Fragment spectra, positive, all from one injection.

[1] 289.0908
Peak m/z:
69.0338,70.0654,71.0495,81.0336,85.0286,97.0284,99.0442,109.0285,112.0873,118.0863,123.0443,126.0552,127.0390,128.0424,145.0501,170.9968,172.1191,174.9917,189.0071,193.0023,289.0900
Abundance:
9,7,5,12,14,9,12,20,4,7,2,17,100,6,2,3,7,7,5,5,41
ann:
C4H5O+,-,C4H7O+,C5H5O+,C4H5O2+,C5H5O2+,C5H7O2+,C6H5O2+,-,-,-,-,C6H7O3+,-,-,-,-,-,-,-,C12H17O8+ (precursor)
Call: Composition C12H17O8+; not identified further. RT 0.4 min.

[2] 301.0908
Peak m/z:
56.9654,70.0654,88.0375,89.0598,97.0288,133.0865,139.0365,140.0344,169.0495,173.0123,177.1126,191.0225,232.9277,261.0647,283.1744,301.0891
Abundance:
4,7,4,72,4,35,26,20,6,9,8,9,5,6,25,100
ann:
-,-,-,C4H9O2+,C5H5O2+,C6H13O3+,C5H8NaO3+,-,C8H9O4+,-,C8H17O4+,-,-,-,-,C11H18NaO8+ (precursor)
Call: Composition C11H18NaO8+; not identified further. RT 0.5 min.

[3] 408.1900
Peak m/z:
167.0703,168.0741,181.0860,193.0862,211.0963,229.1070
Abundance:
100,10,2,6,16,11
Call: No annotation. RT 0.8 min.

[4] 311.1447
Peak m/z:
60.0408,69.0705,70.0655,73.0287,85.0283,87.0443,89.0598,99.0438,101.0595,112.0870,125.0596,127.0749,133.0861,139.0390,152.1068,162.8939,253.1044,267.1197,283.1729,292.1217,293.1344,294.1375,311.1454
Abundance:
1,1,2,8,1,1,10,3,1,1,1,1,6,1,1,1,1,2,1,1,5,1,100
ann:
-,C5H9+,C4H8N+,C3H5O2+,C4H5O2+,C4H7O2+,C4H9O2+,C5H7O2+,C5H9O2+,-,C7H9O2+,C7H11O2+,C6H13O3+,C7H7O3+,C9H14NO+,-,C8H17N2O7+ (C3H6O lost),C9H19N2O7+ (C2H4O lost),-,-,C11H21N2O7+ (H2O lost),-,C11H23N2O8+ (precursor)
Call: Formula C11H22N2O8 ([M+H]+), rings plus double bonds: 2. No structure assigned. RT 1.5 min.

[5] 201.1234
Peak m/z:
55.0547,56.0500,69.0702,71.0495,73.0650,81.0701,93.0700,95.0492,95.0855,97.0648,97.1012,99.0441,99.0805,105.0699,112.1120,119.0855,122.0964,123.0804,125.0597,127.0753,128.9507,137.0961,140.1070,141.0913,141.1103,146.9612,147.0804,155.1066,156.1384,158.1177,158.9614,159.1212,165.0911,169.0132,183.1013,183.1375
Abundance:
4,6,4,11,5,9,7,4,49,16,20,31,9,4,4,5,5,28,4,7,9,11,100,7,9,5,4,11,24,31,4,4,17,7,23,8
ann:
C4H7+,C3H6N+,-,C4H7O+,C4H9O+,C6H9+,C7H9+,-,C7H11+,C6H9O+,C7H13+,C5H7O2+,C6H11O+,-,-,-,C8H12N+ (CH5NO3 lost),C8H11O+ (CH6N2O2 lost),C7H9O2+ (C2H8N2O lost),C7H11O2+ (C2H6N2O lost),-,-,C8H14NO+ (CH3NO2 lost),C8H13O2+ (CH4N2O lost),-,-,-,-,-,C8H16NO2+ (HNCO lost),-,-,-,-,-,-
Call: Composition C9H17N2O3+; not identified further. RT 1.6 min.

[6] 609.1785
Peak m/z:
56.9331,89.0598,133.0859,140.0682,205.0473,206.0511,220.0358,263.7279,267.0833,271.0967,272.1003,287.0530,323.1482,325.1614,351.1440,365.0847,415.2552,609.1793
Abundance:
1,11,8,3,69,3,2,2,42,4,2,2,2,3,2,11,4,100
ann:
-,C4H9O2+,C6H13O3+,-,C9H10NaO4+,-,-,-,C11H16NaO6+,C16H15O4+,-,-,-,C15H26NaO6+,-,-,-,C26H34NaO15+ (precursor)
Call: Ion C26H34NaO15+, likely [M+Na]+ of C26H34O15; structure open. Class: Tannins. RT 1.8 min.
Chance of each structure for C26H34O15 [M+Na]+: COc1cc(C(=O)OCC2OC(OC(CO)C(O)c3cc(OC)c(O)c(OC)c3)C(O)C(O)C2O)cc(OC)c1O, p=22%; COc1cc(C(=O)OCC2OC(Oc3c(OC)cc(C(O)C(O)CO)cc3OC)C(O)C(O)C2O)cc(OC)c1O (in silico), p=15%; other, p=63%

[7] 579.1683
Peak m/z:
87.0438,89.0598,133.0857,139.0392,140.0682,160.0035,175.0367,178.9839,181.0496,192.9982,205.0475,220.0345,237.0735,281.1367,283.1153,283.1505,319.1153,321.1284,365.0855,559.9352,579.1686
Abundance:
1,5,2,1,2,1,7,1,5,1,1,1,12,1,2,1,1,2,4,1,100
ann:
C4H7O2+,C4H9O2+,C6H13O3+,C7H7O3+,-,-,C8H8NaO3+,-,C9H9O4+,C5H5O8+,C9H10NaO4+,-,C10H14NaO5+,C13H22NaO5+,C12H20NaO6+,C13H24NaO5+,C15H20NaO6+,-,-,-,C25H32NaO14+ (precursor)
Call: Ion C25H32NaO14+, likely [M+Na]+ of C25H32O14; structure open. Class: Tannins. RT 1.9 min.
Chance of each structure for C25H32O14 [M+Na]+: COc1cc(C(O)C(O)CO)ccc1OC1OC(COC(=O)c2cc(OC)c(O)c(OC)c2)C(O)C(O)C1O (in silico), p=10%; COc1cc(C(=O)OCC2OC(OC34CC5C6(O)CC3(C)OC(O6)C54CO)C(O)C(O)C2O)cc(OC)c1O (in silico), p=7%; other, p=83%

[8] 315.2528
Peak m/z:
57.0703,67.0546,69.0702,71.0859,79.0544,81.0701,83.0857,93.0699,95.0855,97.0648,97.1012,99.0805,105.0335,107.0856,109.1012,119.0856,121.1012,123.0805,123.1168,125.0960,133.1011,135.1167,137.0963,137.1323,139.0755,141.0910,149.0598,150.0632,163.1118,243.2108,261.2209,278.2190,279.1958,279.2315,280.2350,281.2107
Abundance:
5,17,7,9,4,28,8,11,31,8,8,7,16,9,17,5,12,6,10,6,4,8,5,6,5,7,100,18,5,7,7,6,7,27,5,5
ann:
C4H9+,C5H7+,C5H9+,C5H11+,C6H7+,C6H9+,C6H11+,C7H9+,C7H11+,-,C7H13+,C6H11O+,C7H5O+,C8H11+,C8H13+,C9H11+,C9H13+,-,C9H15+,-,C10H13+,C10H15+,-,C10H17+,-,-,-,-,C11H15O+,C18H27+ (H8O4 lost),C18H29O+ (3 H2O lost),-,-,C18H31O2+ (2 H2O lost),-,-
Call: Level 3: C18H34O4 | [M+H]+ | FA 18:1;O2 or isomer. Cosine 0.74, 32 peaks. RT 3.6 min.

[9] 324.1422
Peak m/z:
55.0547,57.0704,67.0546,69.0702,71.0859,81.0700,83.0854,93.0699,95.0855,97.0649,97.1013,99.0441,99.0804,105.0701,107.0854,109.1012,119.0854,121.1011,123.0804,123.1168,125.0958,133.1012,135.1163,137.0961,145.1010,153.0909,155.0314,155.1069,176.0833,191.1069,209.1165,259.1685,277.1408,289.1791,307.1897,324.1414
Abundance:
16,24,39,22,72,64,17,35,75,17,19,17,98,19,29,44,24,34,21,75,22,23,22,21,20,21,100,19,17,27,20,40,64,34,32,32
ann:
C4H7+,C4H9+,C5H7+,C5H9+,C5H11+,C6H9+,C6H11+,C7H9+,C7H11+,C6H9O+,C7H13+,C5H7O2+,C6H11O+,C8H9+,C8H11+,C8H13+,C9H11+,C9H13+,C8H11O+,C9H15+,C8H13O+,C10H13+,C10H15+,C9H13O+,C11H13+,C9H13O2+,C5H8NaO4+,C9H15O2+,C11H12O2+•,C12H15O2+,C12H17O3+,-,-,-,-,C14H23NNaO6+ (precursor)
Call: Ion C14H23NNaO6+, likely [M+Na]+ of C14H23NO6; structure open. RT 3.8 min.

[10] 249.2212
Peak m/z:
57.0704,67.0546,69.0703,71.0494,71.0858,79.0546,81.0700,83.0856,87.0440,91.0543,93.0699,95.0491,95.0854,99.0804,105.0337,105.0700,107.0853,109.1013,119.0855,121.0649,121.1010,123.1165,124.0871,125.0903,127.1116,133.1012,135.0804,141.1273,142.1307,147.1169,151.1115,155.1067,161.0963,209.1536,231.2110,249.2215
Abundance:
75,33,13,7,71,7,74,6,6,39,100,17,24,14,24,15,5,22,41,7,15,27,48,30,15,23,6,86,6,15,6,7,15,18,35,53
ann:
C4H9+,C5H7+,C5H9+,C4H7O+,C5H11+,C6H7+,C6H9+,C6H11+,-,C7H7+,C7H9+,C6H7O+,C7H11+,C6H11O+,-,C8H9+,C8H11+,C8H13+,C9H11+,C8H9O+,C9H13+,C9H15+,-,-,C8H15O+,C10H13+,C9H11O+,C9H17O+,-,C11H15+,C10H15O+ (C7H14 lost),-,-,-,C17H27+ (H2O lost),C17H29O+ (precursor)
Call: Composition C17H29O+; not identified further. RT 3.8 min.

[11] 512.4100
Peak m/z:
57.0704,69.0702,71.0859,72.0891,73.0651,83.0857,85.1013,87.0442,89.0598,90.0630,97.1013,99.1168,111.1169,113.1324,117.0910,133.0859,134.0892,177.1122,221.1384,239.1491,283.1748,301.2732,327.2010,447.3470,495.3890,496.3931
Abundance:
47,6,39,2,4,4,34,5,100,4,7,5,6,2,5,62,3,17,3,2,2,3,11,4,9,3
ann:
C4H9+,C5H9+,C5H11+,-,C4H9O+,C6H11+,C6H13+,C4H7O2+,-,-,C7H13+,C7H15+,C8H15+,-,C6H13O2+,-,-,-,-,-,-,-,-,-,-,-
Call: C33H54NO3+ fits the precursor and fragments; [M+NH4]+ of C33H50O3. Structure not assigned. RT 4.4 min.

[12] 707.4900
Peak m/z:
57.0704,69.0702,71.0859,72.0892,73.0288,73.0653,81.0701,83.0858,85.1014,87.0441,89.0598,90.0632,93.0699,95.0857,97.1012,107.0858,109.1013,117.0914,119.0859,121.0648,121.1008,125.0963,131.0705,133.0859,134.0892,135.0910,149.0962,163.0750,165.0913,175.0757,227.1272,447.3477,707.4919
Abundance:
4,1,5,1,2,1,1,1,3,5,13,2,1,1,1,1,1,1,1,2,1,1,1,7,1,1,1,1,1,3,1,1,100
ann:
C4H9+,C5H9+,C5H11+,-,C3H5O2+,C4H9O+,C6H9+,C6H11+,C6H13+,C4H7O2+,C4H9O2+,-,C7H9+,C7H11+,C7H13+,C8H11+,C8H13+,C6H13O2+,C9H11+,C8H9O+,C9H13+,C8H13O+,C6H11O3+,C6H13O3+,-,-,C10H13O+,C10H11O2+,-,C11H11O2+,C12H19O4+,-,C35H72NaO12+ (precursor)
Call: Ion C35H72NaO12+, likely [M+Na]+ of C35H72O12; structure open. Class: Organooxygen compounds. Another ion of the same compound would help confirm this. RT 4.5 min.

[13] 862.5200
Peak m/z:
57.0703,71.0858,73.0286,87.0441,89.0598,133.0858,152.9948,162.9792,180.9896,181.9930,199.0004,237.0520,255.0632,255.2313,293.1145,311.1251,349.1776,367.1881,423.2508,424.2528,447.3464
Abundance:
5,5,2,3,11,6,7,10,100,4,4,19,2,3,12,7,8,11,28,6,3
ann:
C4H9+,C5H11+,-,-,C4H9O2+,C6H13O3+,C3H6O5P+,C4H4O5P+,C4H6O6P+,-,-,C8H14O6P+,-,-,C12H22O6P+,C12H24O7P+,C16H30O6P+,C16H32O7P+,-,-,-
Call: Ion C40H82NO14P2+, likely [2M+NH4]+ of C20H39O7P; structure open. Class: Organic phosphonic acids and derivatives. Another ion of the same compound would help confirm this. RT 4.7 min.

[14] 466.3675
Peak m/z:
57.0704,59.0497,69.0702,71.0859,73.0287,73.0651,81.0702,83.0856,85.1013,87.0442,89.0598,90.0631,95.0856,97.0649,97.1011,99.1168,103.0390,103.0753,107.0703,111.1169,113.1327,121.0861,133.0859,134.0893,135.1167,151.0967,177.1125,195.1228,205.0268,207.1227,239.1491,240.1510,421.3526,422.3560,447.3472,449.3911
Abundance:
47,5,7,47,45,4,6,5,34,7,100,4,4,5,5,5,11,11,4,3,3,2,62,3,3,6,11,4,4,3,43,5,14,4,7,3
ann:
C4H9+,C3H7O+,C5H9+,C5H11+,C3H5O2+,-,C6H9+,C6H11+,C6H13+,C4H7O2+,-,-,-,C6H9O+,C7H13+,C7H15+,-,C5H11O2+,-,-,-,-,-,-,-,-,-,-,-,-,-,-,-,-,-,-
Call: Composition C31H48NO2+; not identified further. Another ion of the same compound would help confirm this. RT 5.1 min.

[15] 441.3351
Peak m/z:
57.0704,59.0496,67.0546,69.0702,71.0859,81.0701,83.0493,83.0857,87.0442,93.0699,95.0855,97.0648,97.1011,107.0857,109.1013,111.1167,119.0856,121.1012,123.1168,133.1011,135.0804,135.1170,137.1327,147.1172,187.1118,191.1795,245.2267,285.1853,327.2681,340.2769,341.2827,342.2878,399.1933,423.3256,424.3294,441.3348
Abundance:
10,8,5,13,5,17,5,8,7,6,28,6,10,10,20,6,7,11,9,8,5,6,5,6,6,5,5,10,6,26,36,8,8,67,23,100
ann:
C4H9+,C3H7O+,C5H7+,C5H9+,C5H11+,C6H9+,C5H7O+,C6H11+,C4H7O2+,C7H9+,C7H11+,C6H9O+,C7H13+,C8H11+,C8H13+,C8H15+,C9H11+,C9H13+,C9H15+,C10H13+,C9H11O+,C10H15+,C10H17+,C11H15+,C13H15O+,C14H23+,C18H29+,C19H25O2+,C23H35O+,C24H36O+•,C24H37O+,-,-,C29H43O2+ (H2O lost),-,C29H45O3+ (precursor)
Call: Composition C29H45O3+; not identified further. RT 5.2 min.

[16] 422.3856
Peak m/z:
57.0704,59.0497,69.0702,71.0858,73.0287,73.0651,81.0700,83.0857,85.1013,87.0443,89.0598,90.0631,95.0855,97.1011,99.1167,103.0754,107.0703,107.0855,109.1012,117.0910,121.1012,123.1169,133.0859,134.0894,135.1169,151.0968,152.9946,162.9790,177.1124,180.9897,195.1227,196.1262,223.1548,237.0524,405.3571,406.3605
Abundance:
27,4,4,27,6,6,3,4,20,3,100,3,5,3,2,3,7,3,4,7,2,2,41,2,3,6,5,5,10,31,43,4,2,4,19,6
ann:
C4H9+,C3H7O+,C5H9+,C5H11+,C3H5O2+,C4H9O+,-,-,C6H13+,-,-,-,C7H11+,-,-,-,C4H11O3+,-,-,C6H13O2+,-,-,-,-,-,C6H15O4+,-,-,-,-,C8H19O5+,-,-,-,C23H49O5+ (NH3 lost),-
Call: Ion C23H52NO5+, likely [M+NH4]+ of C23H48O5; structure open. Class: Organooxygen compounds. RT 5.4 min.
Chance of each structure for C23H48O5 [M+NH4]+: 2-[2-[2-(2-pentadecoxyethoxy)ethoxy]ethoxy]ethanol, CCCCCCCCCCCCCCCOCCOCCOCCOCCO, p=52%; other, p=48%

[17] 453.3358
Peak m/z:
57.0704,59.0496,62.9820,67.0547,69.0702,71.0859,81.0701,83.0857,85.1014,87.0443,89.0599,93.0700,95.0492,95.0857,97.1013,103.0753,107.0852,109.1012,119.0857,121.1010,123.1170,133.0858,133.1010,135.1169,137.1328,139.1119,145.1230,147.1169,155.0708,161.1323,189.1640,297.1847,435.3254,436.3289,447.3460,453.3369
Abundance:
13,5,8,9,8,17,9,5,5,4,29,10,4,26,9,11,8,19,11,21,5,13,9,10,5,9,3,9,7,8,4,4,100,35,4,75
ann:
C4H9+,C3H7O+,-,C5H7+,C5H9+,C5H11+,C6H9+,C6H11+,C6H13+,-,-,C7H9+,-,C7H11+,C7H13+,C5H11O2+,C8H11+,C8H13+,C9H11+,C9H13+,C9H15+,-,C10H13+,C10H15+,C10H17+,C9H15O+,-,C11H15+,C8H11O3+,C12H17+,C14H21+,-,C30H43O2+ (H2O lost),-,-,C30H45O3+ (precursor)
Call: Composition C30H45O3+; not identified further. RT 5.4 min.

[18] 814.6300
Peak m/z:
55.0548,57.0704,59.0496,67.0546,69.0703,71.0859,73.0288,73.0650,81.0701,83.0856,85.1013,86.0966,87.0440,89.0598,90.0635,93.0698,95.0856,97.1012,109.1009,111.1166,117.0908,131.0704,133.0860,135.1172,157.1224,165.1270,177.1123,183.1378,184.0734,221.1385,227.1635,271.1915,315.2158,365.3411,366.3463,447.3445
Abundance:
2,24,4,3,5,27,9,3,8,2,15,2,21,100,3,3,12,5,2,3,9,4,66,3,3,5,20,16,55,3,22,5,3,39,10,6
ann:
-,C4H9+,C3H7O+,-,C5H9+,C5H11+,C3H5O2+,-,C6H9+,-,C6H13+,-,C4H7O2+,-,-,-,C7H11+,C7H13+,-,-,C6H13O2+,C6H11O3+,-,-,-,C11H17O+,-,C11H19O2+,C5H15NO4P+,-,C13H23O3+,C15H27O4+,-,C24H45O2+,-,C28H47O4+
Call: phosphatidylcholine; PC 38:2; C46H88NO8P; [M+H]+. RT 5.4 min.

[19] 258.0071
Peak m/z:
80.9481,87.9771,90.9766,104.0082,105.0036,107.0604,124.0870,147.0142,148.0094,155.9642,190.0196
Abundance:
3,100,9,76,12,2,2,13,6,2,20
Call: No confident match or formula. RT 6.5 min.

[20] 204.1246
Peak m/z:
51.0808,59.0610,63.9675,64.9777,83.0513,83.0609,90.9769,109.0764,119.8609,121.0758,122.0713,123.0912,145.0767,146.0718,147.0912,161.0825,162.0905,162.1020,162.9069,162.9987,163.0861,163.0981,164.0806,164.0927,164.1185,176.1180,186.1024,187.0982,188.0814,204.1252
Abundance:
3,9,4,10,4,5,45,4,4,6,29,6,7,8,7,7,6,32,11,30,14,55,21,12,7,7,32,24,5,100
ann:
-,C2H7N2+,-,-,-,C4H7N2+,-,C6H9N2+ (C4H5N3 lost),-,C7H9N2+ (C3H5N3 lost),C6H8N3+ (C4H6N2 lost),C7H11N2+ (C3H3N3 lost),C9H9N2+ (CH5N3 lost),C8H8N3+ (C2H6N2 lost),C9H11N2+ (CH3N3 lost),C8H9N4+ (C2H5N lost),C8H10N4+•,C9H12N3+ (CH2N2 lost),-,-,C7H9N5+•,C8H11N4+ (C2H3N lost),-,C7H10N5+ (C3H4 lost),C9H14N3+ (CN2 lost),-,-,C10H11N4+ (NH3 lost),-,C10H14N5+ (precursor)
Call: Composition C10H14N5+; not identified further. RT 7.5 min.

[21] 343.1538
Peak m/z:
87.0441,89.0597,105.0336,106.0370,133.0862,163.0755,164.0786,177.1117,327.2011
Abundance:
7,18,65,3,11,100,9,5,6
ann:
C4H7O2+,-,C7H5O+,-,-,C10H11O2+,-,-,-
Call: Composition C20H23O5+; not identified further. Class: Benzene and substituted derivatives. RT 8.3 min.

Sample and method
Species: Homo sapiens
Acquired on: Q Exactive
Material: oral cavity swab
Method: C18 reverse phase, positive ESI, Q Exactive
Extract: ethanol-water (9:1)
Time: day 0
Tags: SEED, untargeted metabolomics, fecal
Repository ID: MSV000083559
